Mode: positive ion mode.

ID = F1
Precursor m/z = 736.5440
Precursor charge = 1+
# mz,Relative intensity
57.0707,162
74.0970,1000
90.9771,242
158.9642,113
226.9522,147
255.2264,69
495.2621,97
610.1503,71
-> Not annotated. Elutes at 12.8 min.

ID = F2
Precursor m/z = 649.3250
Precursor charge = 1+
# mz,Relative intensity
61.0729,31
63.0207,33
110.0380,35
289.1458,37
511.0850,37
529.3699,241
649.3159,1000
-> No annotation. Elutes at 12.8 min.

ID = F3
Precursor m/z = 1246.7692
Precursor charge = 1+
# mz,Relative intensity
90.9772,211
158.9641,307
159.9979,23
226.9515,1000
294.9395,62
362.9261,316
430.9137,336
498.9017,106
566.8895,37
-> Not annotated. Elutes at 12.8 min.

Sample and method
Instrument: Q Exactive HF
Preparation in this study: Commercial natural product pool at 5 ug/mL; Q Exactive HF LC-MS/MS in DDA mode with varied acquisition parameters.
Dose: 5 ug/mL
Method: DDA, MS2 resolution 15K
Material: commercial natural products pool
Title: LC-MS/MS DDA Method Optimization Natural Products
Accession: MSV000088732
